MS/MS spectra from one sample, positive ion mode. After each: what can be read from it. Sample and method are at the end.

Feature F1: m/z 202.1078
70.0287 -> I=100 [C3H4NO+]
124.0759 -> I=86 [C7H10NO+ loss of C2H6O3]
57.0699 -> I=76 [C4H9+]
73.0284 -> I=74 [C3H5O2+]
67.0542 -> I=67 [C5H7+]
116.0344 -> I=67 [C4H6NO3+ loss of C5H10O]
72.0444 -> I=67 [C3H6NO+]
142.0866 -> I=63 [C7H12NO2+ loss of C2H4O2]
98.0237 -> I=47 [C4H4NO2+]
55.0179 -> I=40 [C3H3O+]
202.1082 -> I=40 [precursor]
95.0492 -> I=38 [C6H7O+]
69.0699 -> I=36 [C5H9+]
86.0965 -> I=30 [C5H12N+]
85.0648 -> I=29 [C5H9O+]
96.0808 -> I=27 [C6H10N+]
113.0599 -> I=23 [C6H9O2+ loss of C3H7NO2]
184.0975 -> I=19 [C9H14NO3+ loss of H2O]
60.0444 -> I=15 [C2H6NO+]
90.0551 -> I=12 [C3H8NO2+]
74.0236 -> I=11 [C2H4NO2+]
55.0543 -> I=10 [C4H7+]
100.0395 -> I=10 [C4H6NO2+]
147.0683 -> I=9
112.0758 -> I=9 [C6H10NO+ loss of C3H6O3]
83.0492 -> I=9 [C5H7O+]
152.0711 -> I=9 [C8H10NO2+ loss of CH6O2]
160.0975 -> I=8 [C7H14NO3+ loss of C2H2O]
Which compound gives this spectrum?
The ion is C9H16NO4+. RT 2.0 min.

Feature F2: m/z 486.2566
245.1134 -> I=100 [C10H17N2O5+]
70.0649 -> I=38 [C4H8N+]
86.0961 -> I=29 [C5H12N+]
131.1177 -> I=12 [C6H15N2O+]
242.1502 -> I=9 [C11H20N3O3+]
225.1238 -> I=5 [C11H17N2O3+]
208.0971 -> I=4
148.0602 -> I=3
129.1020 -> I=2
What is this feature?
The ion is C21H36N5O8+. RT 2.0 min.

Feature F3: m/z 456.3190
169.1334 -> I=100 [C9H17N2O+]
70.0648 -> I=78 [C4H8N+]
197.1283 -> I=66 [C10H17N2O2+]
260.1970 -> I=46 [C12H26N3O3+]
147.1126 -> I=38 [C6H15N2O2+]
129.1019 -> I=34 [C6H13N2O+]
456.3177 -> I=24 [precursor]
86.0961 -> I=18 [C5H12N+]
130.0859 -> I=16 [C6H12NO2+]
233.0670 -> I=15 [C10H9N4O3+]
84.0805 -> I=14 [C5H10N+]
310.2126 -> I=10 [C16H28N3O3+]
122.0710 -> I=9 [C6H8N3+]
242.1866 -> I=8 [C12H24N3O2+]
367.1251 -> I=6
72.0805 -> I=5 [C4H10N+]
185.1647 -> I=5 [C10H21N2O+]
183.1492 -> I=5 [C10H19N2O+]
110.0708 -> I=3
357.2496 -> I=3
187.1082 -> I=2
359.2654 -> I=2
86.0598 -> I=2
175.1188 -> I=2
84.0440 -> I=2
211.1184 -> I=2
Identity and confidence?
Ion C22H42N5O5+, likely [M+H]+ of C22H41N5O5; structure open. Class: Polypeptides. RT 2.0 min.
Chance of each structure for C22H41N5O5 [M+H]+: 0.06 CC(C)CC(NC(=O)C(NC(=O)C1CCCN1)C(C)C)C(=O)NC(CCCCN)C(=O)O (in silico) | 0.04 CCC(C)C(NC(=O)C(NC(=O)C1CCCN1)C(C)C)C(=O)NC(CCCCN)C(=O)O (in silico) | 0.90 other

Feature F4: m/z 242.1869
84.0808 -> I=100 [C5H10N+]
86.0964 -> I=83 [C5H12N+]
225.1602 -> I=70 [C12H21N2O2+ loss of NH3]
70.0651 -> I=69 [C4H8N+]
85.0396 -> I=60 [C3H5N2O+]
141.1023 -> I=54 [C7H13N2O+]
112.0757 -> I=41 [C6H10NO+]
113.1073 -> I=40 [C6H13N2+]
197.1651 -> I=30 [C11H21N2O+ loss of CH3NO]
96.0808 -> I=25 [C6H10N+]
152.1435 -> I=23 [C10H18N+ loss of C2H6N2O2]
69.0699 -> I=18 [C5H9+]
242.1868 -> I=18 [precursor]
129.1023 -> I=11 [C6H13N2O+]
73.0396 -> I=9 [C2H5N2O+]
67.0542 -> I=9 [C5H7+]
72.0808 -> I=7 [C4H10N+]
113.0346 -> I=6 [C4H5N2O2+]
124.0758 -> I=6 [C7H10NO+]
175.1191 -> I=4
180.1385 -> I=4
98.0964 -> I=3
170.1052 -> I=3
95.0491 -> I=3
60.0557 -> I=3
85.0648 -> I=3
116.0707 -> I=2
169.0975 -> I=2
Identity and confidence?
Ion C12H24N3O2+, likely [M+H]+ of C12H23N3O2; structure open. RT 2.0 min.
Chance of each structure for C12H23N3O2 [M+H]+: 0.34 3-(4-aminobutyl)-6-(2-methylpropyl)piperazine-2,5-dione, CC(C)CC1NC(=O)C(CCCCN)NC1=O | 0.12 3-(4-aminobutyl)-6-[(2S)-butan-2-yl]piperazine-2,5-dione, CCC(C)C1NC(=O)C(CCCCN)NC1=O (in silico) | 0.54 other

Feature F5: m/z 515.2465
302.1350 -> I=100 [C12H20N3O6+]
70.0648 -> I=85 [C4H8N+]
155.0811 -> I=23 [C7H11N2O2+]
186.1234 -> I=19 [C8H16N3O2+]
129.1019 -> I=19 [C6H13N2O+]
72.0804 -> I=10 [C4H10N+]
127.0862 -> I=9 [C6H11N2O+]
205.0820 -> I=8 [C7H13N2O5+]
84.0804 -> I=8 [C5H10N+]
86.0961 -> I=6 [C5H12N+]
141.1017 -> I=5 [C7H13N2O+]
110.0708 -> I=4 [C5H8N3+]
84.0442 -> I=4 [C4H6NO+]
169.0969 -> I=4 [C8H13N2O2+]
133.0606 -> I=3
187.1068 -> I=3
173.0917 -> I=3
148.0598 -> I=3
226.1182 -> I=3
274.1406 -> I=3
214.1181 -> I=3
284.1251 -> I=2
244.1298 -> I=2
122.0713 -> I=2
130.0496 -> I=2
87.0551 -> I=2
Best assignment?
Ion C21H35N6O9+, likely [M+H]+ of C21H34N6O9; structure open. Class: Carboxylic acids and derivatives. RT 2.0 min.
Chance of each structure for C21H34N6O9 [M+H]+: 0.21 CC(C)C(NC(=O)C(N)CC(N)=O)C(=O)N1CCCC1C(=O)NCC(=O)NC(CCC(=O)O)C(=O)O (in silico) | 0.79 other

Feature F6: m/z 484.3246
70.0651 -> I=100 [C4H8N+]
484.3266 -> I=59 [precursor]
175.1195 -> I=53 [C6H15N4O2+]
183.1498 -> I=40 [C10H19N2O+]
255.1465 -> I=31 [C13H21NO4+•]
84.0807 -> I=28 [C5H10N+]
211.1448 -> I=21 [C11H19N2O2+]
86.0965 -> I=21 [C5H12N+]
129.1025 -> I=20 [C6H13N2O+]
72.0807 -> I=15 [C4H10N+]
257.1616 -> I=12 [C11H21N4O3+]
115.0868 -> I=12 [C5H11N2O+]
272.1735 -> I=11
158.0928 -> I=10 [C6H12N3O2+]
140.0820 -> I=9 [C6H10N3O+]
110.0711 -> I=9 [C5H8N3+]
185.1658 -> I=9 [C10H21N2O+]
122.0714 -> I=8 [C6H8N3+]
84.0443 -> I=8 [C4H6NO+]
116.0711 -> I=8 [C5H10NO2+]
156.0764 -> I=7 [C6H10N3O2+]
127.0866 -> I=6 [C6H11N2O+]
130.0865 -> I=6 [C6H12NO2+]
86.0601 -> I=6 [C4H8NO+]
212.1396 -> I=6 [C10H18N3O2+]
142.0981 -> I=6 [C6H12N3O+]
188.1760 -> I=5 [C9H22N3O+]
74.0602 -> I=5 [C3H8NO+]
Which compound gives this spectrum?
Ion C22H42N7O5+, likely [M+H]+ of C22H41N7O5; structure open. Class: Polypeptides. RT 2.0 min.

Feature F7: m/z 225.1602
70.0651 -> I=100 [C4H8N+]
207.1494 -> I=88 [C12H19N2O+ loss of H2O]
110.0712 -> I=83
225.1601 -> I=69 [precursor]
56.0495 -> I=59 [C3H6N+]
179.1545 -> I=53 [C11H19N2+ loss of CH2O2]
86.0964 -> I=37 [C5H12N+]
84.0807 -> I=34 [C5H10N+]
84.0443 -> I=29 [C4H6NO+]
82.0651 -> I=22 [C5H8N+]
85.0396 -> I=19 [C3H5N2O+]
116.0705 -> I=17 [C5H10NO2+]
136.1121 -> I=16 [C9H14N+ loss of C3H7NO2]
55.0542 -> I=16 [C4H7+]
69.0698 -> I=13 [C5H9+]
114.0913 -> I=13 [C6H12NO+]
113.1073 -> I=13 [C6H13N2+]
58.0652 -> I=13 [C3H8N+]
72.0807 -> I=11 [C4H10N+]
91.0542 -> I=11 [C7H7+]
141.1023 -> I=11 [C7H13N2O+ loss of C5H8O]
74.0600 -> I=10 [C3H8NO+]
96.0807 -> I=9 [C6H10N+]
122.0713 -> I=8
86.0600 -> I=8 [C4H8NO+]
112.0757 -> I=8
95.0604 -> I=7 [C5H7N2+]
81.0447 -> I=6 [C4H5N2+]
Annotation?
The ion is C12H21N2O2+. May be an in-source fragment of F4. RT 2.0 min.

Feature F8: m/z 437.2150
156.0769 -> I=100 [C6H10N3O2+]
110.0713 -> I=73 [C5H8N3+]
86.0964 -> I=26 [C5H12N+]
437.2145 -> I=11 [precursor]
70.0651 -> I=5 [C4H8N+]
290.1466 -> I=4
269.1611 -> I=3
95.0604 -> I=2
175.1192 -> I=2
Which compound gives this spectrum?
The ion is C19H29N6O6+. Class: Polypeptides. RT 2.0 min.

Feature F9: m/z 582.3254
129.1021 -> I=100 [C6H13N2O+]
215.1392 -> I=26 [C10H19N2O3+]
582.3244 -> I=23 [precursor]
84.0807 -> I=16 [C5H10N+]
240.1346 -> I=9 [C11H18N3O3+]
368.1933 -> I=5 [C16H26N5O5+]
343.2343 -> I=5 [C16H31N4O4+]
351.1664 -> I=4
84.0443 -> I=3
465.2456 -> I=3
129.0658 -> I=3
What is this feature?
Ion C26H44N7O8+, likely [M+H]+ of C26H43N7O8; structure open. Class: Polypeptides. RT 2.0 min.

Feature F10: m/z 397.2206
110.0713 -> I=100 [C5H8N3+]
227.1142 -> I=42 [C9H15N4O3+]
209.1036 -> I=13 [C9H13N4O2+]
143.1180 -> I=12 [C7H15N2O+]
290.1619 -> I=9 [C14H20N5O2+]
86.0964 -> I=7 [C5H12N+]
308.1722 -> I=6 [C14H22N5O3+ loss of C3H7NO2]
156.0769 -> I=5 [C6H10N3O2+]
181.1086 -> I=4
75.0553 -> I=4
397.2201 -> I=3 [precursor]
70.0651 -> I=3
245.1401 -> I=2
What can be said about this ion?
Ion C17H29N6O5+, likely [M+H]+ of C17H28N6O5; structure open. Class: Polypeptides. RT 2.0 min.
Chance of each structure for C17H28N6O5 [M+H]+: 0.12 CC(C)CC(NC(=O)CN)C(=O)NC(Cc1cnc[nH]1)C(=O)NC(C)C(=O)O (in silico) | 0.10 CCC(C)C(NC(=O)CN)C(=O)NC(Cc1cnc[nH]1)C(=O)NC(C)C(=O)O (in silico) | 0.78 other

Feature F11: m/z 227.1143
86.0964 -> I=100 [C5H12N+]
110.0713 -> I=95 [C5H8N3+]
86.0600 -> I=64 [C4H8NO+]
68.0494 -> I=39 [C4H6N+]
114.0551 -> I=23 [C5H8NO2+]
70.0651 -> I=17 [C4H8N+]
153.1389 -> I=7
83.0603 -> I=7 [C4H7N2+]
114.0915 -> I=6 [C6H12NO+]
72.0444 -> I=5 [C3H6NO+]
93.0448 -> I=5 [C5H5N2+]
136.1123 -> I=5
60.0444 -> I=4 [C2H6NO+]
69.0698 -> I=4 [C5H9+]
181.1341 -> I=4
58.0651 -> I=4
124.1123 -> I=3
67.0542 -> I=3
199.1447 -> I=3
55.0542 -> I=2
84.0807 -> I=2
95.0855 -> I=2
80.0494 -> I=2
84.0444 -> I=2
81.0698 -> I=2
113.0710 -> I=2
What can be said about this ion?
Ion C9H15N4O3+, likely [M+H]+ of C9H14N4O3; structure open. Class: Carboxylic acids and derivatives. RT 2.0 min.

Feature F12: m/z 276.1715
84.0808 -> I=100 [C5H10N+]
91.0542 -> I=97 [C7H7+]
120.0808 -> I=94 [C8H10N+]
175.0869 -> I=54 [C10H11N2O+]
259.1444 -> I=50 [C15H19N2O2+ loss of NH3]
112.0757 -> I=30 [C6H10NO+]
130.0652 -> I=22 [C9H8N+]
129.1023 -> I=22 [C6H13N2O+]
231.1496 -> I=20 [C14H19N2O+ loss of CH3NO]
186.1279 -> I=15 [C13H16N+ loss of C2H6N2O2]
276.1713 -> I=13 [precursor]
70.0651 -> I=11 [C4H8N+]
203.0817 -> I=10 [C11H11N2O2+ loss of C4H11N]
67.0543 -> I=8 [C5H7+]
113.0346 -> I=7 [C4H5N2O2+]
147.0918 -> I=7 [C9H11N2+]
110.0714 -> I=6 [C5H8N3+]
86.0964 -> I=5 [C5H12N+]
157.0761 -> I=5 [C10H9N2+]
72.0808 -> I=4
214.1231 -> I=4
205.0497 -> I=3
119.0730 -> I=3
84.0444 -> I=3
95.0492 -> I=3
158.0602 -> I=3
168.0896 -> I=3
146.0601 -> I=2
Identity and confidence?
Ion C15H22N3O2+, likely [M+H]+ of C15H21N3O2; structure open. Class: Carboxylic acids and derivatives. RT 2.0 min.
Chance of each structure for C15H21N3O2 [M+H]+: 0.17 3-(4-aminobutyl)-6-benzylpiperazine-2,5-dione, NCCCCC1NC(=O)C(Cc2ccccc2)NC1=O | 0.05 CC(C)(N)CC1NC(=O)C(Cc2ccccc2)NC1=O (in silico) | 0.78 other

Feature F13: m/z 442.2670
230.1140 -> I=100 [C9H16N3O4+]
70.0652 -> I=78 [C4H8N+]
213.0874 -> I=14 [C9H13N2O4+]
86.0966 -> I=13 [C5H12N+]
169.1339 -> I=10 [C9H17N2O+]
133.0610 -> I=9 [C4H9N2O3+]
185.1651 -> I=7 [C10H21N2O+]
197.1289 -> I=6 [C10H17N2O2+]
72.0809 -> I=6 [C4H10N+]
147.0768 -> I=5 [C5H11N2O3+]
246.1453 -> I=5 [C10H20N3O4+]
129.1025 -> I=4 [C6H13N2O+]
84.0809 -> I=3
116.0707 -> I=3
122.0714 -> I=3
130.0502 -> I=2
Best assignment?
Ion C20H36N5O6+, likely [M+H]+ of C20H35N5O6; structure open. RT 2.1 min.
Chance of each structure for C20H35N5O6 [M+H]+: 0.07 CC(C)CC(N)C(=O)NC(C(=O)N1CCCC1C(=O)NC(CC(N)=O)C(=O)O)C(C)C (in silico) | 0.04 CCC(C)C(N)C(=O)NC(C(=O)N1CCCC1C(=O)NC(CC(N)=O)C(=O)O)C(C)C (in silico) | 0.89 other

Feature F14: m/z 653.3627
129.1022 -> I=100 [C6H13N2O+]
653.3619 -> I=24 [precursor]
286.1770 -> I=23
84.0807 -> I=23 [C5H10N+]
169.1337 -> I=22 [C9H17N2O+]
197.1287 -> I=16 [C10H17N2O2+]
564.3150 -> I=9 [C26H42N7O7+ loss of C3H7NO2]
240.1346 -> I=8 [C11H18N3O3+]
465.2464 -> I=7 [C21H33N6O6+]
368.1938 -> I=6 [C16H26N5O5+]
127.0867 -> I=4 [C6H11N2O+]
325.2243 -> I=4 [C16H29N4O3+]
536.3198 -> I=4
84.0443 -> I=4
351.1670 -> I=3
414.2724 -> I=3
189.1232 -> I=3
129.0658 -> I=3
240.0990 -> I=2
86.0599 -> I=2
Annotation?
Ion C29H49N8O9+, likely [M+H]+ of C29H48N8O9; structure open. Class: Polypeptides. RT 2.1 min.
Chance of each structure for C29H48N8O9 [M+H]+: 0.10 CC(NC(=O)C(NC(=O)C1CCCN1C(=O)C(CCCCN)NC(=O)C(CCC(N)=O)NC(=O)C1CCC(=O)N1)C(C)C)C(=O)O (in silico) | 0.90 other

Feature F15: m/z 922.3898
173.0921 -> I=100 [C7H13N2O3+]
302.1352 -> I=85
719.3075 -> I=81
262.1400 -> I=62 [C10H20N3O5+]
391.1829 -> I=46
138.0549 -> I=43 [C7H8NO2+]
922.3890 -> I=37 [precursor]
534.2392 -> I=31
128.0705 -> I=25 [C6H10NO2+]
371.2295 -> I=25
239.1029 -> I=23 [C11H15N2O4+]
301.1403 -> I=22
186.0760 -> I=14 [C8H12NO4+]
329.1346 -> I=14
445.1926 -> I=14
630.2610 -> I=13
204.0869 -> I=11 [C8H14NO5+]
199.1078 -> I=11 [C9H15N2O3+]
168.0652 -> I=10 [C8H10NO3+]
144.0655 -> I=9 [C6H10NO3+]
244.1295 -> I=9 [C10H18N3O4+]
126.0551 -> I=8 [C6H8NO2+]
284.1246 -> I=7
328.1519 -> I=6 [C15H18N7O2+]
496.1902 -> I=5
701.2993 -> I=4
373.1726 -> I=4 [C15H25N4O7+]
203.1028 -> I=4
Which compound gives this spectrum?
Formula C37H59N7O20, ion [M+H]+. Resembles (NAG)(anNAM)-AemA (CC(=O)NC1C(OC2C3COC(O3)C(NC(C)=O)C2OC(C)C(=O)NC(C)C(=O)NC(CCC(=O)NC(CCCC(N)C(=O)O)C(=O)NC(C)C(=O)O)C(=O)O)OC(CO)C(O)C1O) but not peak for peak; possibly an isomer. Compound class: Organic acids and derivatives / Carboxylic acids and derivatives. RT 2.1 min.

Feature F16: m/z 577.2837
173.1291 -> I=100 [C8H17N2O2+]
129.1024 -> I=64 [C6H13N2O+]
262.1410 -> I=46
84.0808 -> I=39 [C5H10N+]
183.1499 -> I=39 [C10H19N2O+]
316.1886 -> I=27
377.1695 -> I=26 [C16H27NO9+•]
147.1132 -> I=25 [C6H15N2O2+]
182.0457 -> I=21
577.2910 -> I=16
130.0866 -> I=16 [C6H12NO2+]
122.0716 -> I=16 [C6H8N3+]
123.0792 -> I=15 [C6H9N3+•]
201.1243 -> I=14 [C9H17N2O3+]
211.1448 -> I=13 [C11H19N2O2+]
86.0965 -> I=12 [C5H12N+]
86.0601 -> I=12 [C4H8NO+]
74.0600 -> I=9 [C3H8NO+]
263.0701 -> I=9 [C17H11O3+]
110.0713 -> I=9 [C5H8N3+]
84.0444 -> I=9 [C4H6NO+]
336.1223 -> I=9
226.1200 -> I=8
301.1875 -> I=8 [C13H25N4O4+]
171.0769 -> I=8 [C7H11N2O3+]
101.0714 -> I=8 [C4H9N2O+]
263.0987 -> I=6 [C8H15N4O6+]
128.1071 -> I=6 [C7H14NO+]
Which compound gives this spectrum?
Ion C23H41N6O11+, likely [M+H]+ of C23H40N6O11; structure open. Class: Carboxylic acids and derivatives. RT 2.1 min.
Chance of each structure for C23H40N6O11 [M+H]+: 0.13 CC(C)C(NC(=O)C(N)C(C)O)C(=O)NC(CC(=O)O)C(=O)NC(CC(=O)O)C(=O)NC(CCCCN)C(=O)O (in silico) | 0.87 other

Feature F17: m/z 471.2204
211.1080 -> I=100 [C10H15N2O3+]
147.0764 -> I=35 [C5H11N2O3+]
130.0497 -> I=28 [C5H8NO3+]
141.1021 -> I=23 [C7H13N2O+]
87.0551 -> I=19 [C3H7N2O+]
70.0649 -> I=18 [C4H8N+]
84.0442 -> I=16 [C4H6NO+]
86.0962 -> I=11 [C5H12N+]
129.1021 -> I=10 [C6H13N2O+]
84.0806 -> I=8 [C5H10N+]
325.1516 -> I=7 [C14H21N4O5+]
244.0934 -> I=7 [C9H14N3O5+]
101.0708 -> I=6 [C4H9N2O+]
70.0285 -> I=5 [C3H4NO+]
86.0598 -> I=5 [C4H8NO+]
127.0865 -> I=5 [C6H11N2O+]
122.0711 -> I=5 [C6H8N3+]
171.0767 -> I=5 [C7H11N2O3+]
226.0826 -> I=5 [C9H12N3O4+]
244.1298 -> I=5 [C10H18N3O4+]
326.1357 -> I=5 [C14H20N3O6+]
110.0710 -> I=4 [C5H8N3+]
85.0395 -> I=4
155.0815 -> I=4
72.0806 -> I=3
261.1200 -> I=3
227.0665 -> I=3
185.0559 -> I=3
Identity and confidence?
Ion C19H31N6O8+, likely [M+H]+ of C19H30N6O8; structure open. Class: Carboxylic acids and derivatives. RT 2.1 min.

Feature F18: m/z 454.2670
215.1392 -> I=100 [C10H19N2O3+]
70.0649 -> I=50 [C4H8N+]
129.1020 -> I=27 [C6H13N2O+]
240.1346 -> I=11 [C11H18N3O3+]
84.0805 -> I=7 [C5H10N+]
454.2677 -> I=5 [precursor]
169.1335 -> I=4 [C9H17N2O+]
222.1241 -> I=3
337.1875 -> I=3
183.1491 -> I=3
254.1506 -> I=2
110.0710 -> I=2
86.0961 -> I=2
Annotation?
The ion is C21H36N5O6+. Class: Polypeptides. RT 2.1 min.

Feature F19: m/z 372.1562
152.0708 -> I=100 [C8H10NO2+]
221.0925 -> I=42 [C11H13N2O3+]
134.0602 -> I=31 [C8H8NO+]
203.0818 -> I=15 [C11H11N2O2+]
372.1559 -> I=13 [precursor]
140.0707 -> I=12 [C7H10NO2+]
70.0651 -> I=10 [C4H8N+]
84.0808 -> I=7 [C5H10N+]
204.0660 -> I=6 [C11H10NO3+]
150.0550 -> I=5 [C8H8NO2+]
129.1024 -> I=4 [C6H13N2O+]
86.0965 -> I=4 [C5H12N+]
115.0213 -> I=3
336.1345 -> I=3
136.0759 -> I=3
72.0809 -> I=3
176.0710 -> I=3
167.0931 -> I=3
84.0444 -> I=3
124.0758 -> I=3
188.0709 -> I=3
249.1240 -> I=3
110.0713 -> I=2
318.1240 -> I=2
160.0760 -> I=2
Best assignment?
Ion C19H22N3O5+, likely [M+H]+ of C19H21N3O5; structure open. RT 2.1 min.

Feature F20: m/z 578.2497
183.1497 -> I=100 [C10H19N2O+]
316.1882 -> I=58
182.0453 -> I=36
211.1448 -> I=30 [C11H19N2O2+]
184.1529 -> I=26
318.1936 -> I=23 [C16H24N5O2+]
265.0688 -> I=23 [C17H13OS+]
317.1913 -> I=18
263.0705 -> I=12
475.2087 -> I=11 [C16H35N4O10S+]
171.0768 -> I=10 [C7H11N2O3+]
447.2148 -> I=9
185.1555 -> I=9
183.0487 -> I=9
212.1481 -> I=9
264.0735 -> I=9 [C10H10N5O4+]
164.0345 -> I=7 [C8H6NO3+]
101.0233 -> I=7 [C4H5O3+]
86.0963 -> I=6 [C5H12N+]
248.0417 -> I=5 [C9H6N5O4+]
184.0503 -> I=5
213.1505 -> I=5
219.1343 -> I=4 [C9H19N2O4+]
298.1778 -> I=4
169.0977 -> I=3
362.1236 -> I=3
136.0395 -> I=3
246.0435 -> I=3
What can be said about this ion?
Ion C23H40N5O10S+, likely [M+H]+ of C23H39N5O10S; structure open. Class: Polypeptides. RT 2.1 min.

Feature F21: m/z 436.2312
110.0713 -> I=100 [C5H8N3+]
266.1250 -> I=29 [C11H16N5O3+]
155.0929 -> I=26 [C6H11N4O+]
86.0964 -> I=24 [C5H12N+]
249.0986 -> I=17 [C11H13N4O3+]
70.0651 -> I=14 [C4H8N+]
305.1362 -> I=14 [C13H17N6O3+]
323.1464 -> I=14 [C13H19N6O4+]
288.1096 -> I=13 [C13H14N5O3+]
248.1145 -> I=7 [C11H14N5O2+]
84.0807 -> I=7 [C5H10N+]
186.0876 -> I=6 [C7H12N3O3+]
287.1257 -> I=5 [C13H15N6O2+]
408.2353 -> I=5 [C18H30N7O4+ loss of CO]
129.1023 -> I=5 [C6H13N2O+]
253.1661 -> I=4 [C12H21N4O2+]
122.0713 -> I=4 [C6H8N3+]
72.0808 -> I=4 [C4H10N+]
84.0444 -> I=4 [C4H6NO+]
436.2323 -> I=4 [precursor]
331.0930 -> I=4
299.1721 -> I=4
221.1037 -> I=4
349.1029 -> I=4
169.0609 -> I=3
168.0770 -> I=3
86.0600 -> I=2
260.1144 -> I=2
Best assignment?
Ion C19H30N7O5+, likely [M+H]+ of C19H29N7O5; structure open. RT 2.1 min.

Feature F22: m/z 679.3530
110.0714 -> I=100 [C5H8N3+]
436.2309 -> I=71
266.1252 -> I=55 [C11H16N5O3+]
244.1297 -> I=48
408.2359 -> I=29
323.1467 -> I=29
155.0930 -> I=25 [C6H11N4O+]
249.0985 -> I=25 [C11H13N4O3+]
244.1659 -> I=25 [C11H22N3O3+]
305.1364 -> I=17 [C13H17N6O3+]
243.1091 -> I=13 [C9H15N4O4+]
288.1102 -> I=12 [C13H14N5O3+]
248.1146 -> I=11 [C11H14N5O2+]
347.0916 -> I=10
661.2836 -> I=9
225.0990 -> I=8 [C9H13N4O3+]
147.0768 -> I=7 [C5H11N2O3+]
299.1729 -> I=7 [C14H19N8+]
597.2880 -> I=7 [C27H37N10O6+ loss of C2H10O3]
84.0809 -> I=7 [C5H10N+]
226.1559 -> I=7 [C11H20N3O2+]
169.1341 -> I=7 [C9H17N2O+]
129.1023 -> I=7 [C6H13N2O+]
186.0876 -> I=5 [C7H12N3O3+]
373.1999 -> I=5
86.0964 -> I=5 [C5H12N+]
315.2040 -> I=4
401.1950 -> I=4
Identity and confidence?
Ion C29H47N10O9+, likely [M+H]+ of C29H46N10O9; structure open. Class: Polypeptides. RT 2.1 min.
Chance of each structure for C29H46N10O9 [M+H]+: 0.46 CC(C)CC(NC(=O)CNC(=O)C(CCC(N)=O)NC(=O)C(N)Cc1cnc[nH]1)C(=O)N1CCCC1C(=O)NC(CCC(N)=O)C(=O)O | 0.05 CCC(C)C(NC(=O)CNC(=O)C(CCC(N)=O)NC(=O)C(N)Cc1cnc[nH]1)C(=O)N1CCCC1C(=O)NC(CCC(N)=O)C(=O)O (in silico) | 0.49 other

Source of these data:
Organism or sample type: Escherichia coli
Instrument: Orbitrap ID-X
Method: Orbitrap ID-X LC-MS/MS
Extract: XAD resin
Study: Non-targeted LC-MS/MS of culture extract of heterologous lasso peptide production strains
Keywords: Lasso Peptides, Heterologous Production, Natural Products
